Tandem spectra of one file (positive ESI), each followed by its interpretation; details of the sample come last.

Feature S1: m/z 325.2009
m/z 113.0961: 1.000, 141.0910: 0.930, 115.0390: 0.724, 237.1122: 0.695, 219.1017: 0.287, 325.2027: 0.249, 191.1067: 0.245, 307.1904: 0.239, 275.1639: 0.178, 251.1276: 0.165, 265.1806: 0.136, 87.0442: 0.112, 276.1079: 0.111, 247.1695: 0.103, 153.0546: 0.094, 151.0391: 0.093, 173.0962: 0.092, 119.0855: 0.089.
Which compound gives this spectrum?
Ion formula C18H29O5+; adduct and structure open. Estimated probability 0.91. Observed at 514 s.
Fragment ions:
- 325.2027: C18H29O5+ (precursor)
- 307.1904: C18H27O4+ (H2O lost)
- 275.1639: C17H23O3+ (CH6O2 lost)
- 265.1806: C16H25O3+ (C2H4O2 lost)
- 251.1276: C14H19O4+ (C4H10O lost)
- 247.1695: C16H23O2+ (C2H6O3 lost)
- 237.1122: C13H17O4+ (C5H12O lost)
- 191.1067: C12H15O2+
- 173.0962: C12H13O+
- 153.0546: C8H9O3+
- 151.0391: C8H7O3+
- 141.0910: C8H13O2+
- 119.0855: C9H11+
- 115.0390: C5H7O3+
- 113.0961: C7H13O+
- 87.0442: C4H7O2+

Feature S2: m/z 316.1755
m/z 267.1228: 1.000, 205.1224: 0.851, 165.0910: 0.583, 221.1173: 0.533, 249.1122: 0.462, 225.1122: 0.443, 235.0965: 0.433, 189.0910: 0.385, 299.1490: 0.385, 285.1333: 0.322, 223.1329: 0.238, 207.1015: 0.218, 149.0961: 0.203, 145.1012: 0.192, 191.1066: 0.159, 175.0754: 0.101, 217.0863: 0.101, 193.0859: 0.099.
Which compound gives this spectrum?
C15H26NO6+; most likely C15H22O6 as [M+NH4]+. No structure assigned. Estimated probability 0.99. Observed at 514 s.
Fragment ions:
- 299.1490: C15H23O6+ (NH3 lost)
- 285.1333: C14H21O6+ (CH5N lost)
- 267.1228: C14H19O5+ (CH7NO lost)
- 249.1122: C14H17O4+ (CH9NO2 lost)
- 235.0965: C13H15O4+ (C2H11NO2 lost)
- 225.1122: C12H17O4+ (C3H9NO2 lost)
- 223.1329: C13H19O3+ (C2H7NO3 lost)
- 221.1173: C13H17O3+ (C2H9NO3 lost)
- 217.0863: C13H13O3+ (C2H13NO3 lost)
- 207.1015: C12H15O3+
- 205.1224: C13H17O2+
- 191.1066: C12H15O2+
- 189.0910: C12H13O2+
- 165.0910: C10H13O2+
- 149.0961: C10H13O+
- 145.1012: C11H13+

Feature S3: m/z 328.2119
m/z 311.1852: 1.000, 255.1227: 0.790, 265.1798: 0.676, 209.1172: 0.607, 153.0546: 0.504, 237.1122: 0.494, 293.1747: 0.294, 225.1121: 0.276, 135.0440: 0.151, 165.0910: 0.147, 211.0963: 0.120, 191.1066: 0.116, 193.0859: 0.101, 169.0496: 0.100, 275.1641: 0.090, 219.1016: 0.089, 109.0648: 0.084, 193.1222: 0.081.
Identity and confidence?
C17H30NO5+; most likely C17H26O5 as [M+NH4]+. No structure assigned. Estimated probability 0.98. Observed at 516 s.
Fragment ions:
- 311.1852: C17H27O5+ (NH3 lost)
- 293.1747: C17H25O4+ (H2O + NH3 lost)
- 275.1641: C17H23O3+ (2 H2O + NH3 lost)
- 265.1798: C16H25O3+ (CH5NO2 lost)
- 255.1227: C13H19O5+ (C4H11N lost)
- 225.1121: C12H17O4+
- 211.0963: C11H15O4+
- 209.1172: C12H17O3+
- 193.1222: C12H17O2+
- 169.0496: C8H9O4+
- 165.0910: C10H13O2+
- 153.0546: C8H9O3+
- 135.0440: C8H7O2+
- 109.0648: C7H9O+

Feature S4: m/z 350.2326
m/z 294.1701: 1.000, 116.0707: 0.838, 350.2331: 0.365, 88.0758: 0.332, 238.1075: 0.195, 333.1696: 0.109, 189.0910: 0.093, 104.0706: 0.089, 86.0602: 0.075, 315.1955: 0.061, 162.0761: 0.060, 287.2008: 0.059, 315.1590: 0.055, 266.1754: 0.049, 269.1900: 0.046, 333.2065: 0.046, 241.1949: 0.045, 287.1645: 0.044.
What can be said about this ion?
Ion formula C20H32NO4+; adduct and structure open. Estimated probability 0.98. Observed at 516 s.
Fragment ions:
- 350.2331: C20H32NO4+ (precursor)
- 333.2065: C20H29O4+ (NH3 lost)
- 315.1955: C20H27O3+ (H2O + NH3 lost)
- 294.1701: C16H24NO4+ (C4H8 lost)
- 287.2008: C19H27O2+ (CH5NO2 lost)
- 287.1645: C18H23O3+ (C2H9NO lost)
- 269.1900: C19H25O+ (CH7NO3 lost)
- 266.1754: C15H24NO3+ (C5H8O lost)
- 241.1949: C18H25+
- 238.1075: C12H16NO4+
- 189.0910: C12H13O2+
- 162.0761: C6H12NO4+
- 116.0707: C5H10NO2+
- 104.0706: C4H10NO2+
- 88.0758: C4H10NO+
- 86.0602: C4H8NO+

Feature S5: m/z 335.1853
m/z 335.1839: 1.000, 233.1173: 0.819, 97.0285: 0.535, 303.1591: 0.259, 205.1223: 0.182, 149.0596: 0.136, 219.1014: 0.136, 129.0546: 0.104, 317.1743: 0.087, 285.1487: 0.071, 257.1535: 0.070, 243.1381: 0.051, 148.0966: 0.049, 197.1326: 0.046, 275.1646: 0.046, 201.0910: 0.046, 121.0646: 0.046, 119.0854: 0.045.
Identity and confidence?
Ion formula C19H27O5+; adduct and structure open. Estimated probability 1.00. Observed at 517 s.
Fragment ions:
- 335.1839: C19H27O5+ (precursor)
- 317.1743: C19H25O4+ (H2O lost)
- 303.1591: C18H23O4+ (CH4O lost)
- 285.1487: C18H21O3+ (CH6O2 lost)
- 275.1646: C17H23O3+ (C2H4O2 lost)
- 257.1535: C17H21O2+ (C2H6O3 lost)
- 243.1381: C16H19O2+ (C3H8O3 lost)
- 233.1173: C14H17O3+
- 219.1014: C13H15O3+
- 205.1223: C13H17O2+
- 201.0910: C13H13O2+
- 197.1326: C15H17+
- 149.0596: C9H9O2+
- 129.0546: C6H9O3+
- 121.0646: C8H9O+
- 119.0854: C9H11+
- 97.0285: C5H5O2+

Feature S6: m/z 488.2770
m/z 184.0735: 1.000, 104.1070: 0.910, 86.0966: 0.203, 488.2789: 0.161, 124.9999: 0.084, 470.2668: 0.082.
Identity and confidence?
Fragments are those of a lysophosphatidylcholine. Mass fits LPC 16:4, C24H42NO7P, as [M+H]+. Observed at 517 s.
Fragment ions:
- 488.2789: C24H43NO7P+ (precursor)
- 470.2668: C24H41NO6P+ (H2O lost)
- 184.0735: C5H15NO4P+
- 124.9999: C2H6O4P+
- 104.1070: C5H14NO+
- 86.0966: C5H12N+

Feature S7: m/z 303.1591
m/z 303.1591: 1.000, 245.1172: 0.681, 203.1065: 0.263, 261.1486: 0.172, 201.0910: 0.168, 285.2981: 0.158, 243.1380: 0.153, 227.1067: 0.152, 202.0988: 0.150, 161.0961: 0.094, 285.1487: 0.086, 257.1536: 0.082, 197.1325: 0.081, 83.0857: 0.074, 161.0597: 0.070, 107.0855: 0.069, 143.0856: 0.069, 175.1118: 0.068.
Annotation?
Ion formula C18H23O4+; adduct and structure open. Estimated probability 1.00. Observed at 519 s.
Fragment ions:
- 303.1591: C18H23O4+ (precursor)
- 285.1487: C18H21O3+ (H2O lost)
- 261.1486: C16H21O3+ (C2H2O lost)
- 257.1536: C17H21O2+ (CH2O2 lost)
- 245.1172: C15H17O3+ (C3H6O lost)
- 243.1380: C16H19O2+ (C2H4O2 lost)
- 227.1067: C15H15O2+ (C3H8O2 lost)
- 203.1065: C13H15O2+
- 202.0988: C13H14O2+•
- 201.0910: C13H13O2+
- 197.1325: C15H17+
- 175.1118: C12H15O+
- 161.0961: C11H13O+
- 161.0597: C10H9O2+
- 143.0856: C11H11+
- 107.0855: C8H11+
- 83.0857: C6H11+

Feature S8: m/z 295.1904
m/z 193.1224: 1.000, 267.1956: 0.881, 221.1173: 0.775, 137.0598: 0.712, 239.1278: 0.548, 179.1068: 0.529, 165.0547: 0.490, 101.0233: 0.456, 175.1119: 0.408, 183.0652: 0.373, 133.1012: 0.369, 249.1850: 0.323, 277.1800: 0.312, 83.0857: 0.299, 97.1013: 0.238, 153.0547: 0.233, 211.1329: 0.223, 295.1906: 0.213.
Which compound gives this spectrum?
Ion formula C17H27O4+; adduct and structure open. Estimated probability 0.99. Observed at 523 s.
Fragment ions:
- 295.1906: C17H27O4+ (precursor)
- 277.1800: C17H25O3+ (H2O lost)
- 267.1956: C16H27O3+ (CO lost)
- 249.1850: C16H25O2+ (CH2O2 lost)
- 239.1278: C13H19O4+ (C4H8 lost)
- 221.1173: C13H17O3+ (C4H10O lost)
- 211.1329: C12H19O3+ (C5H8O lost)
- 193.1224: C12H17O2+
- 183.0652: C9H11O4+
- 179.1068: C11H15O2+
- 175.1119: C12H15O+
- 165.0547: C9H9O3+
- 153.0547: C8H9O3+
- 137.0598: C8H9O2+
- 133.1012: C10H13+
- 101.0233: C4H5O3+
- 97.1013: C7H13+
- 83.0857: C6H11+

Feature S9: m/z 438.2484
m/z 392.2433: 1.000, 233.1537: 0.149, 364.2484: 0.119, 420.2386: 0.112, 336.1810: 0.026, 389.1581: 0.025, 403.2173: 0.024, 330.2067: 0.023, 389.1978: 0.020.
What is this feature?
C23H36NO7+; most likely C23H35NO7 as [M+H]+. No structure assigned. Estimated probability 0.83. Observed at 525 s.
Fragment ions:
- 420.2386: C23H34NO6+ (H2O lost)
- 392.2433: C22H34NO5+ (CH2O2 lost)
- 364.2484: C21H34NO4+ (C2H2O3 lost)
- 233.1537: C15H21O2+

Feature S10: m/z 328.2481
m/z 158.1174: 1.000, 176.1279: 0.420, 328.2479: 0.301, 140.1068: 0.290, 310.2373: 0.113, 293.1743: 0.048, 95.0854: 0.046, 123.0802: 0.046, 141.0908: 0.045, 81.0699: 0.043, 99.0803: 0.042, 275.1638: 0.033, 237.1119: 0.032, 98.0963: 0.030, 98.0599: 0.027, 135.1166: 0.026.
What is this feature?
[M+H]+ of C18H33NO4; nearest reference CC(C)CC1NC(=O)CCCCCCCC(C)OC(=O)CC1O, or a close isomer. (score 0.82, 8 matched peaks). Observed at 527 s.
Fragment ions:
- 328.2479: C18H34NO4+ (precursor)
- 310.2373: C18H32NO3+ (H2O lost)
- 176.1279: C8H18NO3+
- 158.1174: C8H16NO2+
- 140.1068: C8H14NO+
- 135.1166: C10H15+
- 123.0802: C8H11O+

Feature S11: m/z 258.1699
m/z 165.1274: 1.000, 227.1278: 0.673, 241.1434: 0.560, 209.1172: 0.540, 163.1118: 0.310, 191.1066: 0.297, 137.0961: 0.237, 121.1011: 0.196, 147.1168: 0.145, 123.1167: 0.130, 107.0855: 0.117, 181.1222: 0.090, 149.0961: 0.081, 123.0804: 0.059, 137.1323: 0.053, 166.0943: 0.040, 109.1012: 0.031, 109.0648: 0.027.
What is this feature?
Ion formula C13H24NO4+; adduct and structure open. Estimated probability 0.99. Observed at 527 s.
Fragment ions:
- 241.1434: C13H21O4+ (NH3 lost)
- 227.1278: C12H19O4+ (CH5N lost)
- 209.1172: C12H17O3+ (CH7NO lost)
- 191.1066: C12H15O2+ (CH9NO2 lost)
- 181.1222: C11H17O2+ (C2H7NO2 lost)
- 165.1274: C11H17O+ (C2H7NO3 lost)
- 163.1118: C11H15O+ (C2H9NO3 lost)
- 149.0961: C10H13O+
- 147.1168: C11H15+
- 137.1323: C10H17+
- 137.0961: C9H13O+
- 123.1167: C9H15+
- 123.0804: C8H11O+
- 121.1011: C9H13+
- 107.0855: C8H11+

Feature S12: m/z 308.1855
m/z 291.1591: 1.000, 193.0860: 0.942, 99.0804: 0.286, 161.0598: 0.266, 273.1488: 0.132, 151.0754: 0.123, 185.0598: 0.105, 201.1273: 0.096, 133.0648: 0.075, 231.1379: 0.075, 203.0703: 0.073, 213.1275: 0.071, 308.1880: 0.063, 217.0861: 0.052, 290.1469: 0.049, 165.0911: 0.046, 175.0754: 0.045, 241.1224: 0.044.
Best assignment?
C17H26NO4+; most likely C17H22O4 as [M+NH4]+. No structure assigned. Estimated probability 0.99. Observed at 529 s.
Fragment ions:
- 308.1880: C17H26NO4+ (precursor)
- 291.1591: C17H23O4+ (NH3 lost)
- 273.1488: C17H21O3+ (H2O + NH3 lost)
- 241.1224: C16H17O2+ (CH9NO2 lost)
- 231.1379: C15H19O2+ (C2H7NO2 lost)
- 213.1275: C15H17O+ (C2H9NO3 lost)
- 201.1273: C14H17O+
- 193.0860: C11H13O3+
- 175.0754: C11H11O2+
- 165.0911: C10H13O2+
- 161.0598: C10H9O2+
- 151.0754: C9H11O2+
- 133.0648: C9H9O+
- 99.0804: C6H11O+

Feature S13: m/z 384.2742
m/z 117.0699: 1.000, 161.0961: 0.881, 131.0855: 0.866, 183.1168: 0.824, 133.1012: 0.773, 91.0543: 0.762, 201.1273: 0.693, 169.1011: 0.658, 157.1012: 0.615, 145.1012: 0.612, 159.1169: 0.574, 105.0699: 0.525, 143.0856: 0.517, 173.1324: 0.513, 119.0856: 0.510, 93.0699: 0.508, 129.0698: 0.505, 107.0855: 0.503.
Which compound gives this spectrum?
Ion formula C21H38NO5+; adduct and structure open. Estimated probability 0.99. Observed at 529 s.
Fragment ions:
- 201.1273: C14H17O+
- 183.1168: C14H15+
- 173.1324: C13H17+
- 169.1011: C13H13+
- 161.0961: C11H13O+
- 159.1169: C12H15+
- 157.1012: C12H13+
- 145.1012: C11H13+
- 143.0856: C11H11+
- 133.1012: C10H13+
- 131.0855: C10H11+
- 129.0698: C10H9+
- 119.0856: C9H11+
- 117.0699: C9H9+
- 107.0855: C8H11+
- 105.0699: C8H9+
- 93.0699: C7H9+
- 91.0543: C7H7+

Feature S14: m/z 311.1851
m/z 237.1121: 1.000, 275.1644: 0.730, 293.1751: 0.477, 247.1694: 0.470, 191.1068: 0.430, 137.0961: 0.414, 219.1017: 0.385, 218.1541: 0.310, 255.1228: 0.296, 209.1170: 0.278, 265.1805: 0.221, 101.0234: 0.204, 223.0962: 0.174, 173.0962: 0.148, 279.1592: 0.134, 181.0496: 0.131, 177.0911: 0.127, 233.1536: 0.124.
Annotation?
Ion formula C17H27O5+; adduct and structure open. Estimated probability 0.99. Observed at 530 s.
Fragment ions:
- 293.1751: C17H25O4+ (H2O lost)
- 279.1592: C16H23O4+ (CH4O lost)
- 275.1644: C17H23O3+ (2 H2O lost)
- 265.1805: C16H25O3+ (CH2O2 lost)
- 255.1228: C13H19O5+ (C4H8 lost)
- 247.1694: C16H23O2+ (CH2O2 + H2O lost)
- 237.1121: C13H17O4+ (C4H10O lost)
- 233.1536: C15H21O2+ (C2H6O3 lost)
- 223.0962: C12H15O4+ (C5H12O lost)
- 209.1170: C12H17O3+
- 191.1068: C12H15O2+
- 181.0496: C9H9O4+
- 177.0911: C11H13O2+
- 137.0961: C9H13O+
- 101.0234: C4H5O3+

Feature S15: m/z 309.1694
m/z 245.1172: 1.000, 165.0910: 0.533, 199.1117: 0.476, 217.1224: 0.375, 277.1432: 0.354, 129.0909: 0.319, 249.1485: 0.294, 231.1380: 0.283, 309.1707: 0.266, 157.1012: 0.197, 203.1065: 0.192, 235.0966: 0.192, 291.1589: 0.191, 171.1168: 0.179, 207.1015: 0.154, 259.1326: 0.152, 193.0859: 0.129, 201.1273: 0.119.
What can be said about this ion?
Ion formula C17H25O5+; adduct and structure open. Estimated probability 1.00. Observed at 532 s.
Fragment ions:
- 309.1707: C17H25O5+ (precursor)
- 291.1589: C17H23O4+ (H2O lost)
- 277.1432: C16H21O4+ (CH4O lost)
- 259.1326: C16H19O3+ (CH6O2 lost)
- 249.1485: C15H21O3+ (C2H4O2 lost)
- 245.1172: C15H17O3+ (C2H8O2 lost)
- 235.0966: C13H15O4+ (C4H10O lost)
- 231.1380: C15H19O2+ (C2H6O3 lost)
- 217.1224: C14H17O2+ (C3H8O3 lost)
- 207.1015: C12H15O3+
- 203.1065: C13H15O2+
- 201.1273: C14H17O+
- 199.1117: C14H15O+
- 193.0859: C11H13O3+
- 171.1168: C13H15+
- 165.0910: C10H13O2+
- 157.1012: C12H13+
- 129.0909: C7H13O2+

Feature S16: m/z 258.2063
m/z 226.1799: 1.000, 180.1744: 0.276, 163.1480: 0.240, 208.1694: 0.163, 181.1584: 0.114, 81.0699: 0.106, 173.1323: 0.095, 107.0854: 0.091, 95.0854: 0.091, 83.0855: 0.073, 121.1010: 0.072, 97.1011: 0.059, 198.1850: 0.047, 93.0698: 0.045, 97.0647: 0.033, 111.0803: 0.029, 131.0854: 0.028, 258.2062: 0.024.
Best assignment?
Ion formula C14H28NO3+; adduct and structure open. Class: Fatty Acyls. Estimated probability 1.00. Observed at 535 s.
Fragment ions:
- 258.2062: C14H28NO3+ (precursor)
- 226.1799: C13H24NO2+ (CH4O lost)
- 208.1694: C13H22NO+ (CH6O2 lost)
- 198.1850: C12H24NO+ (C2H4O2 lost)
- 181.1584: C12H21O+ (C2H7NO2 lost)
- 180.1744: C12H22N+ (C2H6O3 lost)
- 173.1323: C13H17+ (CH11NO3 lost)
- 163.1480: C12H19+ (C2H9NO3 lost)
- 121.1010: C9H13+
- 107.0854: C8H11+
- 97.1011: C7H13+
- 95.0854: C7H11+
- 93.0698: C7H9+
- 83.0855: C6H11+
- 81.0699: C6H9+

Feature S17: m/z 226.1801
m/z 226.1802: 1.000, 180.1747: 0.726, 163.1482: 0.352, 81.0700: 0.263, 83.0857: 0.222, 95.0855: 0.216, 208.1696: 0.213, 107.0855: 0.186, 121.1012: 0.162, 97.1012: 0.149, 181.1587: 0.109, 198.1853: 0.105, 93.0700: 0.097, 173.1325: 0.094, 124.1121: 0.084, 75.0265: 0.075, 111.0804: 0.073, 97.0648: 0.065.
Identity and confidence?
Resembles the [M+H-H2O]+ spectrum of Brassylic acid (O=C(O)CCCCCCCCCCCC(=O)O, m/z 227.1642); the precursor differs by +HN -O. Ion formula C13H24NO2+. Probably O replaced by NH (such as acid to amide); the site is not known. The scaffold is a hypothesis. May be an in-source fragment of S16. Observed at 537 s.
Fragment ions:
- 226.1802: C13H24NO2+ (precursor)
- 208.1696: C13H22NO+ (H2O lost)
- 181.1587: C12H21O+ (CH3NO lost)
- 180.1747: C12H22N+ (CH2O2 lost)
- 173.1325: C13H17+ (2 H2O + NH3 lost)
- 163.1482: C12H19+ (CH5NO2 lost)
- 124.1121: C8H14N+
- 121.1012: C9H13+
- 111.0804: C7H11O+
- 107.0855: C8H11+
- 97.1012: C7H13+
- 97.0648: C6H9O+
- 95.0855: C7H11+
- 93.0700: C7H9+
- 83.0857: C6H11+
- 81.0700: C6H9+

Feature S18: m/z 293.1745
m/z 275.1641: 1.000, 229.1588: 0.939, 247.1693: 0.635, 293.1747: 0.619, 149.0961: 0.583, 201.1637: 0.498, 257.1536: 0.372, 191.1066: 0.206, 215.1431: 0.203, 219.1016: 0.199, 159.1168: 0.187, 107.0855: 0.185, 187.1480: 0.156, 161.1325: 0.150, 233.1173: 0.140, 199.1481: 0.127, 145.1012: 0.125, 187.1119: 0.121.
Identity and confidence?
Ion formula C17H25O4+; adduct and structure open. Estimated probability 1.00. Observed at 537 s.
Fragment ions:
- 293.1747: C17H25O4+ (precursor)
- 275.1641: C17H23O3+ (H2O lost)
- 257.1536: C17H21O2+ (2 H2O lost)
- 247.1693: C16H23O2+ (CH2O2 lost)
- 233.1173: C14H17O3+ (C3H8O lost)
- 229.1588: C16H21O+ (CH2O2 + H2O lost)
- 219.1016: C13H15O3+ (C4H10O lost)
- 215.1431: C15H19O+ (C2H6O3 lost)
- 201.1637: C15H21+ (C2H4O4 lost)
- 199.1481: C15H19+ (C2H6O4 lost)
- 191.1066: C12H15O2+
- 187.1480: C14H19+
- 187.1119: C13H15O+
- 161.1325: C12H17+
- 159.1168: C12H15+
- 149.0961: C10H13O+
- 145.1012: C11H13+
- 107.0855: C8H11+

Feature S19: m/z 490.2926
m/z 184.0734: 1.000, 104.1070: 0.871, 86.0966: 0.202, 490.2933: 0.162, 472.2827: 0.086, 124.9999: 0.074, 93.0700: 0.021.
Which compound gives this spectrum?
Level 3: LPC 16:3 | C24H44NO7P | [M+H]+. Observed at 539 s.
Fragment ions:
- 490.2933: C24H45NO7P+ (precursor)
- 472.2827: C24H43NO6P+ (H2O lost)
- 184.0734: C5H15NO4P+
- 124.9999: C2H6O4P+
- 104.1070: C5H14NO+
- 86.0966: C5H12N+

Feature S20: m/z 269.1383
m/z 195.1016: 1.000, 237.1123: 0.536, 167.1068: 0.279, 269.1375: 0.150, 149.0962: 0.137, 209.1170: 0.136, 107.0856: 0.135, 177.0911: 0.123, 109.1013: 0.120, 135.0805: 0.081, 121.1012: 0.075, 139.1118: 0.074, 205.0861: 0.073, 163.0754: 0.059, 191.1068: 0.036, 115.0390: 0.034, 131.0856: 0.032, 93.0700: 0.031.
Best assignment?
Level 3: related to the [M+H]+ ion of Methyl jasmonate, CCC=CCC1C(=O)CCC1CC(=O)OC, with +CO2 (+43.9898 Da). Likely C14H20O5, observed as [M+H]+. Treat the relationship as a lead only. Observed at 540 s.
Fragment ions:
- 269.1375: C14H21O5+ (precursor)
- 237.1123: C13H17O4+ (CH4O lost)
- 209.1170: C12H17O3+ (C2H4O2 lost)
- 195.1016: C11H15O3+ (C3H6O2 lost)
- 191.1068: C12H15O2+ (C2H6O3 lost)
- 177.0911: C11H13O2+ (C3H8O3 lost)
- 167.1068: C10H15O2+
- 163.0754: C10H11O2+
- 149.0962: C10H13O+
- 131.0856: C10H11+
- 121.1012: C9H13+
- 109.1013: C8H13+
- 107.0856: C8H11+
- 93.0700: C7H9+

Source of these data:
Source given for the study: Ocean Environmental Samples
MS platform: Q Exactive
Run details: method: Q Exactive LC-MS
Data set: 220420 PlumesBlooms EnvMetabOrbi
